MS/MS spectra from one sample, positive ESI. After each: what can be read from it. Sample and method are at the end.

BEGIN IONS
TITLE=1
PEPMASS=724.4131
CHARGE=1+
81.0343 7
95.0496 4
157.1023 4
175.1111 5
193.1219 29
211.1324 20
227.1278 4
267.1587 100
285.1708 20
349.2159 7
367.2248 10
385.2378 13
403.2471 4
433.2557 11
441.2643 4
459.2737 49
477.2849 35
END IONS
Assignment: Unassigned. Eluted at 5.9 min.

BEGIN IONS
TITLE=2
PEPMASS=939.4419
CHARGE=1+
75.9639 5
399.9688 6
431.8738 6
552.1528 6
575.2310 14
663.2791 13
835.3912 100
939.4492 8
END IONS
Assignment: Not annotated. Eluted at 5.7 min.

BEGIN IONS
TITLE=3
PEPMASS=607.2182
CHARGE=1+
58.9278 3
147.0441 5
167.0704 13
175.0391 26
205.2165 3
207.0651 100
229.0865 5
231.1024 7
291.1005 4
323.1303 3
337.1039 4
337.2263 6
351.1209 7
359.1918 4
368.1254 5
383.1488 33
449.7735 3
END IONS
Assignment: No annotation. Eluted at 5.8 min.

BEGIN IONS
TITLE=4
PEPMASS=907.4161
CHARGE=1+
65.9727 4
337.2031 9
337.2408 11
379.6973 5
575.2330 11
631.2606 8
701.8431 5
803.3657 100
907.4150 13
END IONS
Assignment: Unassigned. Eluted at 5.7 min.

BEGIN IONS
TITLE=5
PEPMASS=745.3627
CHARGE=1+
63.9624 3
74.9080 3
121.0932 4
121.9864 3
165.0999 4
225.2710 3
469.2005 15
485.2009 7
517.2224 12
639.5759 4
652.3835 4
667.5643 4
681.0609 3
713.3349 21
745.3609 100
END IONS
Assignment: Unknown. Eluted at 5.6 min.

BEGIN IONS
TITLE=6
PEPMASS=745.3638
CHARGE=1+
53.9246 6
81.0942 8
142.0251 6
242.1491 7
361.3629 8
485.1992 23
501.2310 17
695.3201 15 C38H42FN7O5+•
725.6451 8
745.3618 100 precursor
END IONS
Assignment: The ion is best explained as C39H47F2N8O5+. Eluted at 5.7 min.

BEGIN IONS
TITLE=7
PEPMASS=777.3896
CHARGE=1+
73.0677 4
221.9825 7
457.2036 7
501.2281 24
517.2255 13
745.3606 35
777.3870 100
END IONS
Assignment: Not annotated. Eluted at 5.6 min.

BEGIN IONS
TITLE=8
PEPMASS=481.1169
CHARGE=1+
191.9647 5
229.0853 7 C14H13O3+
247.0958 16 C14H15O4+
290.0945 6
291.1015 11 C19H15O3+ (loss of C3H10O7S)
307.6908 5
319.0935 7
323.1258 11
337.2256 11
337.2646 6
351.1224 14 C21H19O5+ (loss of CH6O5S)
368.1235 20
383.1487 100 C22H23O6+ (loss of H2O4S)
END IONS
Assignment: Composition C22H25O10S+; not identified further. Eluted at 5.9 min.

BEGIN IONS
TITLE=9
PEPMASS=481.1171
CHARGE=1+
229.0853 14 C14H13O3+
247.0967 17 C14H15O4+
263.1080 8 C18H15O2+
291.1010 13 C19H15O3+ (loss of C3H10O7S)
319.0963 9 C20H15O4+ (loss of C2H10O6S)
323.1273 9 C20H19O4+ (loss of C2H6O6S)
336.1001 10 C20H16O5+•
337.1066 5 C20H17O5+ (loss of C2H8O5S)
337.2341 9
351.1229 17 C21H19O5+ (loss of CH6O5S)
353.1019 5 C20H17O6+ (loss of C2H8O4S)
368.1257 16 C21H20O6+•
383.1028 8
383.1486 100 C22H23O6+ (loss of H2O4S)
417.2589 4
438.8114 4
442.9204 4
481.1156 10 precursor
END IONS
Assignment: Composition C22H25O10S+; not identified further. Eluted at 5.8 min.

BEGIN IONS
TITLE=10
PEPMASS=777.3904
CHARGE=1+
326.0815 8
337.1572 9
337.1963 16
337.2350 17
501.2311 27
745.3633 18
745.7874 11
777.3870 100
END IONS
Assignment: No annotation. Eluted at 5.6 min.

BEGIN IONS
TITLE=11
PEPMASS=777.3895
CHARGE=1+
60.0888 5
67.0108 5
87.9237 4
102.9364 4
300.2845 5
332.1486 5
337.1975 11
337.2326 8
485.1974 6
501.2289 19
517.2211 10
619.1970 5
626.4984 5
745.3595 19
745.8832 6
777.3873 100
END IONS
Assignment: No annotation. Eluted at 5.6 min.

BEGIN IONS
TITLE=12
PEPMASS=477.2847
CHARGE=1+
81.0340 15 C5H5O+
81.0706 10 C6H9+
83.0862 12 C6H11+
97.1017 11 C7H13+
125.0958 23 C8H13O+
189.1124 26 C9H17O4+
193.1225 19 C12H17O2+
233.1541 13 C15H21O2+
267.1587 27 C15H23O4+
273.1482 12 C17H21O3+
339.2325 15 C23H31O2+ (loss of C4H10O5)
349.2159 23 C24H29O2+ (loss of C3H12O5)
357.2416 10 C23H33O3+ (loss of C4H8O4)
367.2266 49 C24H31O3+ (loss of C3H10O4)
385.2369 100 C24H33O4+ (loss of C3H8O3)
403.2487 33 C24H35O5+ (loss of C3H6O2)
459.2727 61 C27H39O6+ (loss of H2O)
477.2855 39 precursor
END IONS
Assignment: Composition C27H41O7+; not identified further. Eluted at 5.9 min.

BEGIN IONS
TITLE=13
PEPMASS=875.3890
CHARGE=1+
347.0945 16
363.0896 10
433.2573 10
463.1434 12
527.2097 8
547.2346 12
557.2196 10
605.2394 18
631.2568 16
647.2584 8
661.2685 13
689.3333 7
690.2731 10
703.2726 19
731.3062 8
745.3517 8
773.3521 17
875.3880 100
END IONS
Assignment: Not annotated. Eluted at 5.7 min.

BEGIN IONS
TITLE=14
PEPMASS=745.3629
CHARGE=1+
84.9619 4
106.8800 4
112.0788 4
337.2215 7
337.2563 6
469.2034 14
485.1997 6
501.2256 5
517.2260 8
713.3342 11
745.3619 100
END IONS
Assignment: No confident match or formula. Eluted at 5.6 min.

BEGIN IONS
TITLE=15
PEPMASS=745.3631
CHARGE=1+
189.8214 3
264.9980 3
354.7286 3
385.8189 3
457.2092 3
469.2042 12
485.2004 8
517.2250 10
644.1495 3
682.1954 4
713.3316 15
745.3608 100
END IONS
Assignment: No annotation. Eluted at 5.6 min.

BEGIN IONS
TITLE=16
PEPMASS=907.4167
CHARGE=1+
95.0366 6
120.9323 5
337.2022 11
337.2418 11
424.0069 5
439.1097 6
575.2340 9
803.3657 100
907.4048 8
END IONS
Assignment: No confident match or formula. Eluted at 5.6 min.

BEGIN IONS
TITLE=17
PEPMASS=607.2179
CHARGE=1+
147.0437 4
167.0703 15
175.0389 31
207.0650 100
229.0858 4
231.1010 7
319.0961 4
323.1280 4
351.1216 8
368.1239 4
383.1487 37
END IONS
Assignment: No annotation. Eluted at 5.8 min.

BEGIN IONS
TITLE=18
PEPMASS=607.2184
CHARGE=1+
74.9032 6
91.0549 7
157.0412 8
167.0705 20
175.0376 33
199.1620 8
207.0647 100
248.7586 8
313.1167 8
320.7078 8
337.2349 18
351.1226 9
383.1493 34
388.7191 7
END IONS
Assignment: Unassigned. Eluted at 5.8 min.

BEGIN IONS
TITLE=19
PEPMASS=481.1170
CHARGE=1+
111.8599 4
167.0700 5 C9H11O3+
183.8818 3
229.0858 10 C14H13O3+
247.0961 17 C14H15O4+
276.3266 4
306.0932 4
308.1032 5
319.0956 7 C20H15O4+ (loss of C2H10O6S)
323.1275 8 C20H19O4+ (loss of C2H6O6S)
336.0970 4
337.2193 9
337.2571 6
351.1226 13 C21H19O5+ (loss of CH6O5S)
368.1246 18 C21H20O6+•
383.1484 100 C22H23O6+ (loss of H2O4S)
443.1985 5
481.1190 8 precursor
END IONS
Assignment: Composition C22H25O10S+; not identified further. Eluted at 5.8 min.

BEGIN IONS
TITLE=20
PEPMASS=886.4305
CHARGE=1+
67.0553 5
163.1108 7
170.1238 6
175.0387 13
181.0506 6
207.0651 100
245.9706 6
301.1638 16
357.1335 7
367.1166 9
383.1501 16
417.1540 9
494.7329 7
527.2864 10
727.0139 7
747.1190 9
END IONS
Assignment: Not annotated. Eluted at 5.9 min.

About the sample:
Sample origin: Goeppertia zebrina
MS platform: Orbitrap Fusion
Material: leaf
Setting: botanical garden, adult live plants
Project: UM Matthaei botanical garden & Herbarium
Keywords: Plant peptides
